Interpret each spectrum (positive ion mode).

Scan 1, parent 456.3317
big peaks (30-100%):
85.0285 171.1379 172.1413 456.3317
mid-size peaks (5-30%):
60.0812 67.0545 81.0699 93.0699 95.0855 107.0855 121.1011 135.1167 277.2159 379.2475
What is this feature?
Fragments are those of a acylcarnitine. Mass fits CAR 18:2;O2, C25H45NO6, as [M+H]+. RT = 5.6 min.
Annotated peaks: m/z 60.0812 C3H10N+ | m/z 67.0545 C5H7+ | m/z 81.0699 C6H9+ | m/z 85.0285 C4H5O2+ | m/z 93.0699 C7H9+ | m/z 95.0855 C7H11+ | m/z 107.0855 C8H11+ | m/z 121.1011 C9H13+ | m/z 135.1167 C10H15+ | m/z 171.1379 C10H19O2+ | m/z 277.2159 C18H29O2+ | m/z 379.2475 C22H35O5+ (C3H11NO lost) | m/z 456.3317 C25H46NO6+ (precursor)

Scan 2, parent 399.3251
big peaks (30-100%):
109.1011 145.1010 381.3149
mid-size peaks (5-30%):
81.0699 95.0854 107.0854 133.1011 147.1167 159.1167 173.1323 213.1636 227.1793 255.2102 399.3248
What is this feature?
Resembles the [M+H]+ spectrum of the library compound (CC(C)CCCC(C)C1CCC2C3CC4OC45CC(O)CCC5(C)C3CCC12C, m/z 403.3571); the precursor differs by -H4. Formula C27H42O2, [M+H]+. Reads as four fewer hydrogens (two more double bonds or rings). The formula is firmer than the structure. RT = 5.0 min.
Annotated peaks: m/z 81.0699 C6H9+ | m/z 95.0854 C7H11+ | m/z 107.0854 C8H11+ | m/z 109.1011 C8H13+ | m/z 145.1010 C11H13+ | m/z 147.1167 C11H15+ | m/z 159.1167 C12H15+ | m/z 173.1323 C13H17+ | m/z 213.1636 C16H21+ | m/z 227.1793 C17H23+ | m/z 255.2102 C19H27+ | m/z 381.3149 C27H41O+ (H2O lost) | m/z 399.3248 C27H43O2+ (precursor)

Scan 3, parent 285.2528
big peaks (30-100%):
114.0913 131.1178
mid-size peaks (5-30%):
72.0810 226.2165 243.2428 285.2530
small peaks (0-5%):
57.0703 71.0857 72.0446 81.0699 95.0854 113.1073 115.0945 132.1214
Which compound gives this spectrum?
Likely formula C16H32N2O2 ([M+H]+, ion C16H33N2O2+). RT = 5.0 min.
Structure candidates for C16H32N2O2 [M+H]+, most likely first: CCCCCCCCCC(=O)NCCCCNC(C)=O (in silico) (0.21) | other (0.79)
Annotated peaks: m/z 72.0810 C4H10N+ | m/z 113.1073 C6H13N2+ | m/z 114.0913 C6H12NO+ | m/z 131.1178 C6H15N2O+ | m/z 226.2165 C14H28NO+ (C2H5NO lost) | m/z 243.2428 C14H31N2O+ (C2H2O lost) | m/z 285.2530 C16H33N2O2+ (precursor)

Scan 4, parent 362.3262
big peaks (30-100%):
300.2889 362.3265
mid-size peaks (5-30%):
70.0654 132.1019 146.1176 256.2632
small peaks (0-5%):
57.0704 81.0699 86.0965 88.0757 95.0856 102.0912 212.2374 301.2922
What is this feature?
Composition C20H44NO4+; not identified further. Likely class: Organonitrogen compounds. RT = 5.6 min.
Annotated peaks: m/z 70.0654 C4H8N+ | m/z 88.0757 C4H10NO+ | m/z 132.1019 C6H14NO2+ | m/z 146.1176 C7H16NO2+ | m/z 212.2374 C14H30N+ | m/z 256.2632 C16H34NO+ | m/z 300.2889 C18H38NO2+ (C2H6O2 lost) | m/z 362.3265 C20H44NO4+ (precursor)

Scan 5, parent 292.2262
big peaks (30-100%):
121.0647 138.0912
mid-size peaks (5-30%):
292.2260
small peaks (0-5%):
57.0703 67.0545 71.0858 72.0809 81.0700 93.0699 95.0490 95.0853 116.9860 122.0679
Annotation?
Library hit: N-[2-(4-hydroxyphenyl)ethyl]decanamide; C18H29NO2; [M+H]+; CCCCCCCCCC(=O)NCCc1ccc(O)cc1. (Phenols). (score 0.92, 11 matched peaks). RT = 5.8 min.
Annotated peaks: m/z 57.0703 C4H9+ | m/z 67.0545 C5H7+ | m/z 71.0858 C5H11+ | m/z 81.0700 C6H9+ | m/z 93.0699 C7H9+ | m/z 95.0853 C7H11+ | m/z 121.0647 C8H9O+ | m/z 138.0912 C8H12NO+ | m/z 292.2260 C18H30NO2+ (precursor)

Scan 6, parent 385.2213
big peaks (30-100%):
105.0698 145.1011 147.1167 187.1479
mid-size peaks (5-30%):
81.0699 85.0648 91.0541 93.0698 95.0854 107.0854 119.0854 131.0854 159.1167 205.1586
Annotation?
Level 3: related to the [M+H-H2O]+ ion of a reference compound, CC(=O)CCC1=C(C)C(OC2OC(CO)C(O)C(O)C2O)C(O)CC1(C)C, with +CH2 (+14.0157 Da). That gives C20H33O7+. Treat the relationship as a lead only. RT = 5.1 min.
Annotated peaks: m/z 81.0699 C6H9+ | m/z 91.0541 C7H7+ | m/z 93.0698 C7H9+ | m/z 95.0854 C7H11+ | m/z 105.0698 C8H9+ | m/z 107.0854 C8H11+ | m/z 119.0854 C9H11+ | m/z 131.0854 C10H11+ | m/z 145.1011 C11H13+ | m/z 147.1167 C11H15+ | m/z 159.1167 C12H15+ | m/z 187.1479 C14H19+ | m/z 205.1586 C14H21O+

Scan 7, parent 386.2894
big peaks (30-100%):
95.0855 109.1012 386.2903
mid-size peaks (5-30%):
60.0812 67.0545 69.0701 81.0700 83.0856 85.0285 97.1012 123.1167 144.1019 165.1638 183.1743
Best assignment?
Composition C21H40NO5+; not identified further. RT = 5.6 min.
Annotated peaks: m/z 60.0812 C3H10N+ | m/z 67.0545 C5H7+ | m/z 69.0701 C5H9+ | m/z 81.0700 C6H9+ | m/z 83.0856 C6H11+ | m/z 85.0285 C4H5O2+ | m/z 95.0855 C7H11+ | m/z 97.1012 C7H13+ | m/z 109.1012 C8H13+ | m/z 123.1167 C9H15+ | m/z 144.1019 C7H14NO2+ | m/z 165.1638 C12H21+ | m/z 183.1743 C12H23O+ | m/z 386.2903 C21H40NO5+ (precursor)

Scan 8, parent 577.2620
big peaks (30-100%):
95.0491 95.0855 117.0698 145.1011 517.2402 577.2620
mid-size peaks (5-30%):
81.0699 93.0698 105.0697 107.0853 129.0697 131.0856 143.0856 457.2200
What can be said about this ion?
Likely formula C28H42O11 ([M+Na]+, ion C28H42NaO11+). RT = 5.6 min.
Annotated peaks: m/z 81.0699 C6H9+ | m/z 93.0698 C7H9+ | m/z 95.0491 C6H7O+ | m/z 95.0855 C7H11+ | m/z 105.0697 C8H9+ | m/z 107.0853 C8H11+ | m/z 117.0698 C9H9+ | m/z 129.0697 C10H9+ | m/z 131.0856 C10H11+ | m/z 143.0856 C11H11+ | m/z 145.1011 C11H13+ | m/z 517.2402 C26H38NaO9+ (C2H4O2 lost) | m/z 577.2620 C28H42NaO11+ (precursor)

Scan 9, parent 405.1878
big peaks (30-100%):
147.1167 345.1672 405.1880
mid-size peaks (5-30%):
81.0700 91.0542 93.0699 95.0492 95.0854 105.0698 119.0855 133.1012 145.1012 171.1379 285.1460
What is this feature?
Likely formula C20H30O7 ([M+Na]+, ion C20H30NaO7+). RT = 5.2 min.
Structure candidates for C20H30O7 [M+Na]+, most likely first: C=CCCCC(OC(C)=O)C1OCC(C(=C)C)C(OC(C)=O)C1OC(C)=O (0.10) | other (0.90)
Annotated peaks: m/z 81.0700 C6H9+ | m/z 91.0542 C7H7+ | m/z 93.0699 C7H9+ | m/z 95.0492 C6H7O+ | m/z 95.0854 C7H11+ | m/z 105.0698 C8H9+ | m/z 119.0855 C9H11+ | m/z 145.1012 C11H13+ | m/z 147.1167 C11H15+ | m/z 171.1379 C10H19O2+ | m/z 285.1460 C16H22NaO3+ | m/z 345.1672 C18H26NaO5+ (C2H4O2 lost) | m/z 405.1880 C20H30NaO7+ (precursor)

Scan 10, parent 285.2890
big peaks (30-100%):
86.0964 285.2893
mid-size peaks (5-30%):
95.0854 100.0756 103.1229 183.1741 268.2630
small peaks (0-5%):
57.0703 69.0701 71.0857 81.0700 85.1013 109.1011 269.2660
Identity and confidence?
Likely formula C17H36N2O ([M+H]+, ion C17H37N2O+). Likely class: Fatty Acyls. RT = 5.6 min.
Structure candidates for C17H36N2O [M+H]+, most likely first: N-(5-aminopentyl)dodecanamide, CCCCCCCCCCCC(=O)NCCCCCN (in silico) (0.09) | 7-amino-N-decylheptanamide, CCCCCCCCCCNC(=O)CCCCCCN (0.05) | N-(6-aminohexyl)undecanamide, CCCCCCCCCCC(=O)NCCCCCCN (0.03) | other (0.83)
Annotated peaks: m/z 57.0703 C4H9+ | m/z 69.0701 C5H9+ | m/z 86.0964 C5H12N+ | m/z 95.0854 C7H11+ | m/z 100.0756 C5H10NO+ | m/z 103.1229 C5H15N2+ | m/z 109.1011 C8H13+ | m/z 183.1741 C12H23O+ | m/z 268.2630 C17H34NO+ (NH3 lost) | m/z 285.2893 C17H37N2O+ (precursor)

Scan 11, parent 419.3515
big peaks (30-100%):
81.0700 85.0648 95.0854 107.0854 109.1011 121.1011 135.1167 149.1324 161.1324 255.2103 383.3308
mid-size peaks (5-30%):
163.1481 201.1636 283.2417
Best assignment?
Composition C27H47O3+; not identified further. Likely class: Steroids and steroid derivatives. RT = 5.6 min.
Annotated peaks: m/z 81.0700 C6H9+ | m/z 85.0648 C5H9O+ | m/z 95.0854 C7H11+ | m/z 107.0854 C8H11+ | m/z 109.1011 C8H13+ | m/z 121.1011 C9H13+ | m/z 135.1167 C10H15+ | m/z 149.1324 C11H17+ | m/z 161.1324 C12H17+ | m/z 163.1481 C12H19+ | m/z 201.1636 C15H21+ | m/z 383.3308 C27H43O+ (2 H2O lost)

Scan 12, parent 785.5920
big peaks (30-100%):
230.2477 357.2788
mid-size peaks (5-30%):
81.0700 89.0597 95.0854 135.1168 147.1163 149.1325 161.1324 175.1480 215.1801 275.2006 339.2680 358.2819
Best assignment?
Composition C48H81O8+; not identified further. Likely class: Steroids and steroid derivatives. RT = 5.6 min.
Structure candidates for C24H40O4 [2M+H]+, most likely first: ChenoDeoxyCholic acid, CC(CCC(=O)O)C1CCC2C3C(O)CC4CC(O)CCC4(C)C3CCC12C (0.26) | Hyodeoxycholic acid, CC(CCC(=O)O)C1CCC2C3CC(O)C4CC(O)CCC4(C)C3CCC12C (0.15) | 1beta,3alpha-Dihydroxy-5beta-cholan-24-oic Acid, CC(CCC(=O)O)C1CCC2C3CCC4CC(O)CC(O)C4(C)C3CCC12C (0.05) | CC(CCC(=O)O)C1CCC2C3CCC4CC(O)CCC4(C)C3C(O)CC12C (0.05) | CC(CCC(=O)O)C1CCC2C3CCC4CCC(O)C(O)C4(C)C3CCC12C (0.04) | other (0.45)
Annotated peaks: m/z 81.0700 C6H9+ | m/z 95.0854 C7H11+ | m/z 135.1168 C10H15+ | m/z 147.1163 C11H15+ | m/z 149.1325 C11H17+ | m/z 161.1324 C12H17+ | m/z 175.1480 C13H19+ | m/z 215.1801 C16H23+ | m/z 275.2006 C18H27O2+ | m/z 339.2680 C24H35O+ | m/z 357.2788 C24H37O2+

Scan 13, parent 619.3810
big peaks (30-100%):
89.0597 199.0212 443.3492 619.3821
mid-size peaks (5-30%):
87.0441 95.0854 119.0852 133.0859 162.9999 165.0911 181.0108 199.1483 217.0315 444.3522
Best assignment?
Likely formula C33H56O9 ([M+Na]+, ion C33H56NaO9+). RT = 5.7 min.
Annotated peaks: m/z 87.0441 C4H7O2+ | m/z 95.0854 C7H11+ | m/z 119.0852 C9H11+ | m/z 162.9999 C6H4NaO4+ | m/z 165.0911 C10H13O2+ | m/z 181.0108 C6H6NaO5+ | m/z 199.0212 C6H8NaO6+ | m/z 199.1483 C15H19+ | m/z 217.0315 C6H10NaO7+ | m/z 443.3492 C27H48NaO3+ | m/z 619.3821 C33H56NaO9+ (precursor)

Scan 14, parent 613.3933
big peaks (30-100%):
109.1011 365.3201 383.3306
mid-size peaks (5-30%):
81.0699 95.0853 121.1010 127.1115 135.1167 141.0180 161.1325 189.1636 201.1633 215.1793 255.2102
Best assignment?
Likely formula C33H56O10 ([M+H]+, ion C33H57O10+). Likely class: Steroids and steroid derivatives. RT = 4.9 min.
Annotated peaks: m/z 81.0699 C6H9+ | m/z 95.0853 C7H11+ | m/z 109.1011 C8H13+ | m/z 121.1010 C9H13+ | m/z 127.1115 C8H15O+ | m/z 135.1167 C10H15+ | m/z 141.0180 C6H5O4+ | m/z 161.1325 C12H17+ | m/z 189.1636 C14H21+ | m/z 201.1633 C15H21+ | m/z 215.1793 C16H23+ | m/z 255.2102 C19H27+ | m/z 383.3306 C27H43O+

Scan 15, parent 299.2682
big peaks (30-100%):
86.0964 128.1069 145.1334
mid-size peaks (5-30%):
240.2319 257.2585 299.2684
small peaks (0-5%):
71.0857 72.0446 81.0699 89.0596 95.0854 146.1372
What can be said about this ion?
Likely formula C17H34N2O2 ([M+H]+, ion C17H35N2O2+). Likely class: Carboximidic acids and derivatives. RT = 5.2 min.
Structure candidates for C17H34N2O2 [M+H]+, most likely first: CCCCCCCCCC(=O)NCCCCCNC(C)=O (in silico) (0.22) | other (0.78)
Annotated peaks: m/z 72.0446 C3H6NO+ | m/z 86.0964 C5H12N+ | m/z 128.1069 C7H14NO+ | m/z 145.1334 C7H17N2O+ | m/z 240.2319 C15H30NO+ (C2H5NO lost) | m/z 257.2585 C15H33N2O+ (C2H2O lost) | m/z 299.2684 C17H35N2O2+ (precursor)

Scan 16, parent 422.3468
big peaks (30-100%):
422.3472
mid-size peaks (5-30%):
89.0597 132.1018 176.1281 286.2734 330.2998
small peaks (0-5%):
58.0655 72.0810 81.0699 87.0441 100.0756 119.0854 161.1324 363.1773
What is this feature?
Composition C22H48NO6+; not identified further. RT = 5.6 min.
Annotated peaks: m/z 58.0655 C3H8N+ | m/z 72.0810 C4H10N+ | m/z 81.0699 C6H9+ | m/z 87.0441 C4H7O2+ | m/z 100.0756 C5H10NO+ | m/z 119.0854 C9H11+ | m/z 132.1018 C6H14NO2+ | m/z 161.1324 C12H17+ | m/z 176.1281 C8H18NO3+ | m/z 286.2734 C17H36NO2+ | m/z 330.2998 C19H40NO3+ (C3H8O3 lost) | m/z 422.3472 C22H48NO6+ (precursor)

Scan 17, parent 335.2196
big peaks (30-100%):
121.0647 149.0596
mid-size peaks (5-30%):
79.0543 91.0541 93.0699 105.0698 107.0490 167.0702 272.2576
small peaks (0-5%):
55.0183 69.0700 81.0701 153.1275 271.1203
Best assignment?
Composition C20H31O4+; not identified further. RT = 4.8 min.
Annotated peaks: m/z 55.0183 C3H3O+ | m/z 69.0700 C5H9+ | m/z 79.0543 C6H7+ | m/z 81.0701 C6H9+ | m/z 91.0541 C7H7+ | m/z 93.0699 C7H9+ | m/z 105.0698 C8H9+ | m/z 107.0490 C7H7O+ | m/z 121.0647 C8H9O+ | m/z 149.0596 C9H9O2+ | m/z 153.1275 C10H17O+ | m/z 167.0702 C9H11O3+

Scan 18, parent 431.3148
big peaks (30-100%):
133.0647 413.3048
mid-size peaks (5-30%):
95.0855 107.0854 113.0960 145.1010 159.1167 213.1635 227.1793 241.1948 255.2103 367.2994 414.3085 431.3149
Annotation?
Composition C27H43O4+; not identified further. Likely class: Steroids and steroid derivatives. RT = 5.2 min.
Annotated peaks: m/z 95.0855 C7H11+ | m/z 107.0854 C8H11+ | m/z 113.0960 C7H13O+ | m/z 133.0647 C9H9O+ | m/z 145.1010 C11H13+ | m/z 159.1167 C12H15+ | m/z 213.1635 C16H21+ | m/z 227.1793 C17H23+ | m/z 241.1948 C18H25+ | m/z 255.2103 C19H27+ | m/z 367.2994 C26H39O+ (CH2O2 + H2O lost) | m/z 413.3048 C27H41O3+ (H2O lost) | m/z 431.3149 C27H43O4+ (precursor)

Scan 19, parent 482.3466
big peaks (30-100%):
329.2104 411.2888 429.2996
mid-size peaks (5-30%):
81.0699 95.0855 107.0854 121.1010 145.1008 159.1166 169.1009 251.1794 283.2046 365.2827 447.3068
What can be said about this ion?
Likely formula C27H44O6 ([M+NH4]+, ion C27H48NO6+). Likely class: Steroids and steroid derivatives. RT = 4.9 min.
Structure candidates for C27H44O6 [M+NH4]+, most likely first: Ecdysone, CC(C(O)CCC(C)(C)O)C1CCC2(O)C3=CC(=O)C4CC(O)C(O)CC4(C)C3CCC12C (0.15) | Ponasterone A, CC(C)CCC(O)C(C)(O)C1CCC2(O)C3=CC(=O)C4CC(O)C(O)CC4(C)C3CCC12C (0.08) | CC(=CCCC(C)C1CCC2C3C(O)CC4CC(O)CC(O)C4(C)C3CC(O)C12C)C(=O)O (0.03) | other (0.74)
Annotated peaks: m/z 81.0699 C6H9+ | m/z 95.0855 C7H11+ | m/z 107.0854 C8H11+ | m/z 121.1010 C9H13+ | m/z 145.1008 C11H13+ | m/z 159.1166 C12H15+ | m/z 169.1009 C13H13+ | m/z 251.1794 C19H23+ | m/z 365.2827 C26H37O+ | m/z 411.2888 C27H39O3+ (H9NO3 lost) | m/z 429.2996 C27H41O4+ (2 H2O + NH3 lost)

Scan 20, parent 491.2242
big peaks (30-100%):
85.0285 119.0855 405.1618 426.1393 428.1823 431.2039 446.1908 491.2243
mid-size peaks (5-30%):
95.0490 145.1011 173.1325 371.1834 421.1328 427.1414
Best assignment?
Likely formula C24H36O9 ([M+Na]+, ion C24H36NaO9+). RT = 5.4 min.
Annotated peaks: m/z 85.0285 C4H5O2+ | m/z 95.0490 C6H7O+ | m/z 119.0855 C9H11+ | m/z 145.1011 C11H13+ | m/z 173.1325 C13H17+ | m/z 371.1834 C20H28NaO5+ | m/z 431.2039 C22H32NaO7+ (C2H4O2 lost) | m/z 446.1908 C22H31NaO8+• | m/z 491.2243 C24H36NaO9+ (precursor)

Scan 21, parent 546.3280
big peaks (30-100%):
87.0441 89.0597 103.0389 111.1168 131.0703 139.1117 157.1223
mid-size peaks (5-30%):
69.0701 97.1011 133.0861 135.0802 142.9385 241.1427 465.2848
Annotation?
Likely formula C27H44O10 ([M+NH4]+, ion C27H48NO10+). RT = 5.1 min.
Annotated peaks: m/z 69.0701 C5H9+ | m/z 87.0441 C4H7O2+ | m/z 89.0597 C4H9O2+ | m/z 97.1011 C7H13+ | m/z 103.0389 C4H7O3+ | m/z 111.1168 C8H15+ | m/z 131.0703 C6H11O3+ | m/z 135.0802 C9H11O+ | m/z 139.1117 C9H15O+ | m/z 157.1223 C9H17O2+ | m/z 241.1427 C13H21O4+ | m/z 465.2848 C26H41O7+ (CH7NO3 lost)

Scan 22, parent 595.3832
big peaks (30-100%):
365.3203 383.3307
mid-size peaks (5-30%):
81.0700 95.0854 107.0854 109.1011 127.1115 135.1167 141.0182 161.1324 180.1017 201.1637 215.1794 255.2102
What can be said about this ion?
Composition C33H55O9+; not identified further. Likely class: Steroids and steroid derivatives. RT = 5.0 min.
Annotated peaks: m/z 81.0700 C6H9+ | m/z 95.0854 C7H11+ | m/z 107.0854 C8H11+ | m/z 109.1011 C8H13+ | m/z 127.1115 C8H15O+ | m/z 135.1167 C10H15+ | m/z 141.0182 C6H5O4+ | m/z 161.1324 C12H17+ | m/z 201.1637 C15H21+ | m/z 215.1794 C16H23+ | m/z 255.2102 C19H27+ | m/z 365.3203 C27H41+ | m/z 383.3307 C27H43O+

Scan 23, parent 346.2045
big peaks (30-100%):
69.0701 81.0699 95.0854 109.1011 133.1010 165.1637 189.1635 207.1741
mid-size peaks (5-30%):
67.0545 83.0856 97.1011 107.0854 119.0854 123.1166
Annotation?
Composition C17H32NO4S+; not identified further. RT = 5.3 min.
Annotated peaks: m/z 67.0545 C5H7+ | m/z 69.0701 C5H9+ | m/z 81.0699 C6H9+ | m/z 83.0856 C6H11+ | m/z 95.0854 C7H11+ | m/z 97.1011 C7H13+ | m/z 107.0854 C8H11+ | m/z 109.1011 C8H13+ | m/z 119.0854 C9H11+ | m/z 123.1166 C9H15+ | m/z 165.1637 C12H21+ | m/z 189.1635 C14H21+ | m/z 207.1741 C14H23O+

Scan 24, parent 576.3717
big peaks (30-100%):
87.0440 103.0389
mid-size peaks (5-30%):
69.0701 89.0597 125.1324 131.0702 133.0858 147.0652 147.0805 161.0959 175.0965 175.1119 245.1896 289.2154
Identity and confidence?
Likely formula C29H50O10 ([M+NH4]+, ion C29H54NO10+). RT = 5.1 min.
Annotated peaks: m/z 69.0701 C5H9+ | m/z 87.0440 C4H7O2+ | m/z 89.0597 C4H9O2+ | m/z 103.0389 C4H7O3+ | m/z 125.1324 C9H17+ | m/z 131.0702 C6H11O3+ | m/z 147.0652 C6H11O4+ | m/z 147.0805 C10H11O+ | m/z 161.0959 C11H13O+ | m/z 175.0965 C8H15O4+ | m/z 175.1119 C12H15O+ | m/z 245.1896 C17H25O+ | m/z 289.2154 C19H29O2+

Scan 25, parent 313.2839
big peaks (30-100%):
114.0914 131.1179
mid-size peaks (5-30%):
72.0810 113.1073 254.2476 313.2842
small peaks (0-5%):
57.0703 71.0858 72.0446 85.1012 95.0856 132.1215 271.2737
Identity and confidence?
Composition C18H37N2O2+; not identified further. Likely class: Carboximidic acids and derivatives. RT = 5.7 min.
Annotated peaks: m/z 72.0810 C4H10N+ | m/z 113.1073 C6H13N2+ | m/z 114.0914 C6H12NO+ | m/z 131.1179 C6H15N2O+ | m/z 254.2476 C16H32NO+ (C2H5NO lost) | m/z 271.2737 C16H35N2O+ (C2H2O lost) | m/z 313.2842 C18H37N2O2+ (precursor)

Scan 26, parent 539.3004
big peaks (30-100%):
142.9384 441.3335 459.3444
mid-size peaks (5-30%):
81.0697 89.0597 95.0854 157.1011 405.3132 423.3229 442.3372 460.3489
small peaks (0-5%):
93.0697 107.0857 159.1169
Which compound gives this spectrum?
Likely formula C27H48O7S ([M+Na]+, ion C27H48NaO7S+). Likely class: Steroids and steroid derivatives. RT = 4.8 min.
Annotated peaks: m/z 81.0697 C6H9+ | m/z 93.0697 C7H9+ | m/z 95.0854 C7H11+ | m/z 107.0857 C8H11+ | m/z 157.1011 C12H13+ | m/z 441.3335 C27H46NaO3+ (H2O4S lost) | m/z 459.3444 C27H48NaO4+ (SO3 lost)

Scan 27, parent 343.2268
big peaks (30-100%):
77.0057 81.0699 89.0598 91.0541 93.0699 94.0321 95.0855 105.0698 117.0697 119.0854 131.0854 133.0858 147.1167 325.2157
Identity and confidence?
Composition C22H31O3+; not identified further. RT = 5.4 min.
Structure candidates for C22H32O4 [M+H-H2O]+, most likely first: Iloprost, CC#CCC(C)C(O)C=CC1C(O)CC2CC(=CCCCC(=O)O)CC21 (0.06) | other (0.94)
Annotated peaks: m/z 81.0699 C6H9+ | m/z 91.0541 C7H7+ | m/z 93.0699 C7H9+ | m/z 95.0855 C7H11+ | m/z 105.0698 C8H9+ | m/z 117.0697 C9H9+ | m/z 119.0854 C9H11+ | m/z 131.0854 C10H11+ | m/z 147.1167 C11H15+ | m/z 325.2157 C22H29O2+ (H2O lost)

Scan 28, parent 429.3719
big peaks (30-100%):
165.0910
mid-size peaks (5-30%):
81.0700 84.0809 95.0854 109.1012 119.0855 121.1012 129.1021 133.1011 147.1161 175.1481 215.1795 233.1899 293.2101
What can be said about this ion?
Level 4: C29H49O2+. RT = 5.8 min.
Annotated peaks: m/z 81.0700 C6H9+ | m/z 95.0854 C7H11+ | m/z 109.1012 C8H13+ | m/z 119.0855 C9H11+ | m/z 121.1012 C9H13+ | m/z 147.1161 C11H15+ | m/z 165.0910 C10H13O2+ | m/z 175.1481 C13H19+ | m/z 215.1795 C16H23+ | m/z 233.1899 C16H25O+

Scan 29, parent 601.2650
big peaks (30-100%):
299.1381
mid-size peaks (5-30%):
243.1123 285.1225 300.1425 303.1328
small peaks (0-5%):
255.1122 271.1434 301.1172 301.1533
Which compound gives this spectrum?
Composition C33H37N4O7+; not identified further. Likely class: Tetrapyrroles and derivatives. RT = 4.8 min.
Annotated peaks: m/z 243.1123 C14H15N2O2+ | m/z 271.1434 C16H19N2O2+ | m/z 285.1225 C16H17N2O3+ | m/z 299.1381 C17H19N2O3+ | m/z 303.1328 C16H19N2O4+

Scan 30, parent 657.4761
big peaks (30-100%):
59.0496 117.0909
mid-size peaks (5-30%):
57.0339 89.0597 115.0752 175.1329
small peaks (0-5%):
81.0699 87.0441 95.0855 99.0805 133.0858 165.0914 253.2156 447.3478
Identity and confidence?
C33H68O12, seen as [M+H]+; assigned to PPG (11), CC(O)COC(C)COC(C)COC(C)COC(C)COC(C)COC(C)COC(C)COC(C)COC(C)COC(C)CO. Likely class: Organooxygen compounds. RT = 5.5 min.
Structure candidates for C33H68O12 [M+H]+, most likely first: PPG (11), CC(O)COC(C)COC(C)COC(C)COC(C)COC(C)COC(C)COC(C)COC(C)COC(C)COC(C)CO (0.92) | other (0.08)
Annotated peaks: m/z 57.0339 C3H5O+ | m/z 59.0496 C3H7O+ | m/z 89.0597 C4H9O2+ | m/z 115.0752 C6H11O2+ | m/z 117.0909 C6H13O2+ | m/z 175.1329 C9H19O3+

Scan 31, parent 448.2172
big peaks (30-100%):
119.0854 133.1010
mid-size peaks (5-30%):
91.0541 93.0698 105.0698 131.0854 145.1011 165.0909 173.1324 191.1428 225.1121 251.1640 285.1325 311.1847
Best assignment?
Likely formula C20H30O10 ([M+NH4]+, ion C20H34NO10+). RT = 4.9 min.
Structure candidates for C20H30O10 [M+NH4]+, most likely first: CC(=O)OC(C)CC(CC(CC1CC(OC(C)=O)CC(=O)O1)OC(C)=O)OC(C)=O (0.29) | CC(=O)OCC1C(COC(C)=O)C(COC(C)=O)C(COC(C)=O)C1COC(C)=O (0.03) | other (0.68)
Annotated peaks: m/z 91.0541 C7H7+ | m/z 93.0698 C7H9+ | m/z 105.0698 C8H9+ | m/z 119.0854 C9H11+ | m/z 131.0854 C10H11+ | m/z 145.1011 C11H13+ | m/z 165.0909 C10H13O2+ | m/z 173.1324 C13H17+ | m/z 191.1428 C13H19O+ | m/z 225.1121 C12H17O4+ | m/z 251.1640 C15H23O3+ | m/z 285.1325 C14H21O6+ | m/z 311.1847 C17H27O5+

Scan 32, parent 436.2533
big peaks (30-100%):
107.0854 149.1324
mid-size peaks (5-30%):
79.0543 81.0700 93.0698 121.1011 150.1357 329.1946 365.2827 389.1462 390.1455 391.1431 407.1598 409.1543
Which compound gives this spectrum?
Likely formula C20H34O9 ([M+NH4]+, ion C20H38NO9+). RT = 5.5 min.
Annotated peaks: m/z 79.0543 C6H7+ | m/z 81.0700 C6H9+ | m/z 93.0698 C7H9+ | m/z 107.0854 C8H11+ | m/z 121.1011 C9H13+ | m/z 149.1324 C11H17+ | m/z 329.1946 C17H29O6+

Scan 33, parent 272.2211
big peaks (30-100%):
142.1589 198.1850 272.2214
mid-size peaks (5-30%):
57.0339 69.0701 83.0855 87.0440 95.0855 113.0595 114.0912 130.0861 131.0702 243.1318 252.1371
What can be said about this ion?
Composition C15H30NO3+; not identified further. RT = 4.9 min.
Annotated peaks: m/z 57.0339 C3H5O+ | m/z 69.0701 C5H9+ | m/z 83.0855 C6H11+ | m/z 87.0440 C4H7O2+ | m/z 95.0855 C7H11+ | m/z 113.0595 C6H9O2+ | m/z 114.0912 C6H12NO+ | m/z 130.0861 C6H12NO2+ | m/z 131.0702 C6H11O3+ | m/z 142.1589 C9H20N+ | m/z 198.1850 C12H24NO+ (C3H6O2 lost) | m/z 272.2214 C15H30NO3+ (precursor)

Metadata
Source: Homo sapiens
MS platform: Q Exactive
Study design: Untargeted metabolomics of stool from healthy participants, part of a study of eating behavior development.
Method: C18 RP-UHPLC, Q Exactive, positive mode
Material: stool
Extract: ethanol-water (9:1)
Clinical group: healthy
Dataset: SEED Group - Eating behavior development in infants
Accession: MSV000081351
